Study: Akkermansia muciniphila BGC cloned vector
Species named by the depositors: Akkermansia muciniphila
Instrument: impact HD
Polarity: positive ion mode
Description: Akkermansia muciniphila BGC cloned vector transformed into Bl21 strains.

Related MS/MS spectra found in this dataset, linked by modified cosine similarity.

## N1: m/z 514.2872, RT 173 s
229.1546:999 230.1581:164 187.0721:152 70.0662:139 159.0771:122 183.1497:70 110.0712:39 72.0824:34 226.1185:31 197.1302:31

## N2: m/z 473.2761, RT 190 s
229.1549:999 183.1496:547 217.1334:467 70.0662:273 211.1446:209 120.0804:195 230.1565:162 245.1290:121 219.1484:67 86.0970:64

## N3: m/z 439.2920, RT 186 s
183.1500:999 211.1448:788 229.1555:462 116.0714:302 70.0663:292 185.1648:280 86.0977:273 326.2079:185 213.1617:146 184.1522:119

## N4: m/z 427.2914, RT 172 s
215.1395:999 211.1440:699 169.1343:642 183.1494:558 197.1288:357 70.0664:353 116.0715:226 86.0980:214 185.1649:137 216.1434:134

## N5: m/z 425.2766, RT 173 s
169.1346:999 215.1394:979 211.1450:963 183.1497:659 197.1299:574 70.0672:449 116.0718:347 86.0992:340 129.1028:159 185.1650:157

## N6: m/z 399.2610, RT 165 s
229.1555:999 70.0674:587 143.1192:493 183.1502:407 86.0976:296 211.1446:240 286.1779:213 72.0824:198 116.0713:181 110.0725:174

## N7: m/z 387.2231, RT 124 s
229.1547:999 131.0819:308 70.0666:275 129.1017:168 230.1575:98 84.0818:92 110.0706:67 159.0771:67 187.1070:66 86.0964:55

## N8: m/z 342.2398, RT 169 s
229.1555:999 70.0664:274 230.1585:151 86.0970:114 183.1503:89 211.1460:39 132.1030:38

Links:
N2 = N8 +C8H5NO (131.0362)
N1 = N8 +C6H8N2O4 (172.0474)
N2 = N6 +C6H2 (74.0151)
N1 = N7 +C6H9NO2 (127.0641)
N5 = N6 +C2H2 (26.0157)
N4 = N5 +H2 (2.0148)
N3 = N5 +CH2 (14.0154)

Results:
N8: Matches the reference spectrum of diprotin A. Formula C17H31N3O4, ion [M+H]+, structure CCC(C)C(N)C(=O)N1CCCC1C(=O)NC(C(=O)O)C(C)CC. No standard was run, so an isomer is possible.
N2: Fragments: 229.1549 C11H21N2O3+, 217.1334 C13H17N2O+, 211.1446 C11H19N2O2+, 183.1496 C10H19N2O+, 120.0804 C8H10N+, 70.0662 C4H8N+. Likely formula C25H36N4O5 ([M+H]+, ion C25H37N4O5+). Estimated probability 0.95.
N1: Composition C23H40N5O8+; not identified further.
N6: Likely formula C19H34N4O5 ([M+H]+, ion C19H35N4O5+).
N7: Likely formula C17H30N4O6 ([M+H]+, ion C17H31N4O6+).
N5: Fragment formulas: 215.1394 C10H19N2O3+, 169.1346 C9H17N2O+. Likely formula C21H36N4O5 ([M+H]+, ion C21H37N4O5+). Estimated probability 0.94.
N4: Likely formula C21H38N4O5 ([M+H]+, ion C21H39N4O5+). Estimated probability 0.92.
N3: Peaks explained: 229.1555 C11H21N2O3+, 211.1448 C11H19N2O2+, 183.1500 C10H19N2O+. Likely formula C22H38N4O5 ([M+H]+, ion C22H39N4O5+). Class: Polypeptides. Estimated probability 0.97.
